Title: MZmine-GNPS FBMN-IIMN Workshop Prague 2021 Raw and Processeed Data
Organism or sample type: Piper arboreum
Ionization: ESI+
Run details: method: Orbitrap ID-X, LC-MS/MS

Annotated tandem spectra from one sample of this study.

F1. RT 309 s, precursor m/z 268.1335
strong (>30%): 191.0855 [C15H11+ loss of C2H7NO2] 219.0806 [C16H11O+ loss of CH7NO] 251.1066 [C17H15O2+ loss of NH3]
medium (5-30%): 195.0803 208.0882 236.0837
weak (<5%): 194.0726
Identity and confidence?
Level 3: C17H17NO2 | [M+H]+ | 1-methoxy-5,6,6a,7-tetrahydro-4H-dibenzo[de,g]quinolin-2-ol or isomer | COc1c(O)cc2c3c1-c1ccccc1CC3NCC2

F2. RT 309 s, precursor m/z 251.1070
strong (>30%): 191.0852 [C15H11+ loss of C2H4O2] 219.0804 [C16H11O+ loss of CH4O]
medium (5-30%): 59.0489 [C3H7O+] 84.0999 95.0852 165.0694 [C13H9+ loss of C4H6O2] 167.0844 [C13H11+ loss of C4H4O2] 177.0698 [C14H9+ loss of C3H6O2] 180.0938 182.1172 190.0771 [C15H10+•] 195.0808 [C14H11O+ loss of C3H4O] 197.7882 208.0881 [C15H12O+•] 236.0826 [C16H12O2+•] 251.1060 [C17H15O2+ precursor]
weak (<5%): 111.9854
Identity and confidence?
Ion formula C17H15O2+; adduct and structure open. Possibly an in-source product of F1.

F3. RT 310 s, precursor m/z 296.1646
strong (>30%): 58.0649 [C3H8N+] 219.0804 [C16H11O+ loss of C3H11NO] 251.1066 [C17H15O2+ loss of C2H7N]
medium (5-30%): 191.0853 [C15H11+] 236.0832
weak (<5%): 195.0802 221.0961
Identity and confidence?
Level 3: related to the [M]+ ion of Magnoflorine, COc1ccc2c(c1O)-c1c(O)c(OC)cc3c1C(C2)[N+](C)(C)CC3, with -CH2O2 (-46.0055 Da). 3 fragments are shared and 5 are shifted. Ion formula C19H22NO2+. Treat the relationship as a lead only.

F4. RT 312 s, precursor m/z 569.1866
strong (>30%): 107.0487 [C7H7O+]
medium (5-30%): 205.0495 [C11H9O4+] 217.0490 [C12H9O4+] 229.0493 [C13H9O4+] 235.0601 [C12H11O5+] 247.0600 [C13H11O5+] 259.0599 [C14H11O5+] 271.0604 [C15H11O5+] 277.0711 [C14H13O6+] 287.0923 289.0709 [C15H13O6+] 301.0709 [C16H13O6+] 313.0706 [C17H13O6+] 325.0715 331.0807 [C17H15O7+] 343.0802 [C18H15O7+] 353.1014 365.1018 377.1017 383.1125 395.1127 407.1121 [C23H19O7+] 419.1126 [C24H19O7+] 431.1124 449.1230 [C25H21O8+]
weak (<5%): 285.0761 [C16H13O5+] 401.1206 [C21H21O8+] 461.1225
Which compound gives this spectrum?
C26H33O14+; most likely C26H32O14 as [M+H]+. No structure assigned.

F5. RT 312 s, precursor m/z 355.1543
strong (>30%): 135.0437 [C8H7O2+]
medium (5-30%): 107.8893 131.0491 [C9H7O+] 141.0693 [C11H9+] 147.0438 [C9H7O2+] 161.0597 [C10H9O2+] 167.0695 [C9H11O3+] 175.0754 [C11H11O2+] 197.8029
Identity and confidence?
Ion formula C21H23O5+; adduct and structure open.

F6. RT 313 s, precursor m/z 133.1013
strong (>30%): 91.0538 [C7H7+ loss of C3H6] 105.0695 [C8H9+ loss of C2H4] 133.1008 [C10H13+ precursor]
medium (5-30%): 55.0541 [C4H7+ loss of C6H6] 55.9344 59.0684 70.0649 79.0539 [C6H7+ loss of C4H6] 87.0630 93.0694 [C7H9+ loss of C3H4] 95.0488 103.0542 [C8H7+ loss of C2H6] 115.0539 117.0697 [C9H9+ loss of CH4] 117.0903 118.0777 [C9H10+•] 131.0860
What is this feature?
The ion is best explained as C10H13+.

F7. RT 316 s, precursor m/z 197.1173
strong (>30%): 91.0538 [C7H7+] 93.0695 [C7H9+] 105.0695 [C8H9+ loss of C3H8O3] 107.0851 [C8H11+ loss of C3H6O3] 133.1008 [C10H13+ loss of CH2O2 + H2O]
medium (5-30%): 52.9399 55.0540 [C4H7+] 59.0488 [C3H7O+] 67.0539 [C5H7+] 79.0538 [C6H7+] 81.0695 [C6H9+] 95.0488 [C6H7O+] 95.0851 [C7H11+] 109.0644 [C7H9O+ loss of C4H8O2] 109.1009 [C8H13+ loss of C3H4O3] 119.0852 [C9H11+ loss of C2H6O3] 121.0647 [C8H9O+ loss of C3H8O2] 123.1165 [C9H15+ loss of C2H2O3] 135.1166 [C10H15+ loss of CH2O3] 161.0959 [C11H13O+ loss of 2 H2O] 179.1061 [C11H15O2+ loss of H2O]
weak (<5%): 72.9369 119.0490 [C8H7O+ loss of C3H10O2] 123.0437 131.0853 [C10H11+ loss of CH6O3] 137.0961 143.0859 151.1119 [C10H15O+ loss of CH2O2]
What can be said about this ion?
C11H17O3+; most likely C11H16O3 as [M+H]+. No structure assigned.
Structure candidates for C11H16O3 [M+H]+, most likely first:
  Loliolide, CC1(C)CC(O)CC2(C)OC(=O)C=C12, p=28%
  9-ethyl-8-hydroxy-4-oxatricyclo[5.2.1.02,6]decan-3-one, CCC1C(O)C2CC1C1C(=O)OCC21, p=9%
  8-hydroxy-5,5-dimethyl-4-oxatricyclo[5.2.1.02,6]decan-3-one, CC1(C)OC(=O)C2C3CC(O)C(C3)C21, p=7%
  8-ethyl-9-hydroxy-4-oxatricyclo[5.2.1.02,6]decan-3-one, CCC1C(O)C2CC1C1COC(=O)C21, p=6%
  other, p=50%

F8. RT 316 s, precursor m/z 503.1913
strong (>30%): 137.0594 [C8H9O2+] 175.0751 [C11H11O2+]
medium (5-30%): 85.0280 [C4H5O2+] 97.0283 [C5H5O2+] 131.0490 [C9H7O+] 147.0799 [C10H11O+] 161.0595 [C10H9O2+] 163.0753 [C10H11O2+] 187.0748 [C12H11O2+] 199.0749 [C13H11O2+] 231.0811 248.0837 251.1064 [C17H15O2+] 259.0758 263.1063 [C18H15O2+] 279.1024 291.1019 [C19H15O3+] 292.1094 311.1273 [C19H19O4+] 323.1277 [C20H19O4+]
weak (<5%): 69.0331 122.0365 133.0642 219.0808 247.0755 [C17H11O2+] 260.0843
Which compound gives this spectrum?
Ion formula C26H31O10+; adduct and structure open.

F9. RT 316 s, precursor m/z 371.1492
strong (>30%): 135.0438 [C8H7O2+]
medium (5-30%): 101.0593 [C5H9O2+] 111.0439 [C6H7O2+] 129.0544 [C6H9O3+] 137.0594 [C8H9O2+] 147.0432 [C9H7O2+] 147.0641 [C6H11O4+] 149.0597 [C9H9O2+] 151.0750 [C9H11O2+] 167.0703 [C9H11O3+] 177.0908 [C11H13O2+] 187.0743 [C12H11O2+] 217.0860 [C13H13O3+] 280.8131 300.0968
weak (<5%): 133.1012 [C10H13+] 175.0383 [C10H7O3+] 188.9776 364.1299
What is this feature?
Ion formula C21H23O6+; adduct and structure open.

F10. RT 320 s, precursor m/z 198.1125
strong (>30%): 96.0440 [C5H6NO+]
medium (5-30%): 53.0383 [C4H5+] 53.9388 70.9415 88.9520 124.0389 [C6H6NO2+ loss of C4H10O] 126.9550
weak (<5%): 94.9652 105.9546 115.9635 133.9494
What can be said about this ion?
Ion formula C10H16NO3+; adduct and structure open.

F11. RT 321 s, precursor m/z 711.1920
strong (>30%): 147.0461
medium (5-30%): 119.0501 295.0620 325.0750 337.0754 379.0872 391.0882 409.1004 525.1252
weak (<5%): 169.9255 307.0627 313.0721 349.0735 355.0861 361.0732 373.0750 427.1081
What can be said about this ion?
Not annotated.

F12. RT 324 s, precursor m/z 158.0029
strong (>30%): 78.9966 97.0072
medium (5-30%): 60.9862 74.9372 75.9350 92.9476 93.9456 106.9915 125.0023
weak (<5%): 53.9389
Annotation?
Unknown.
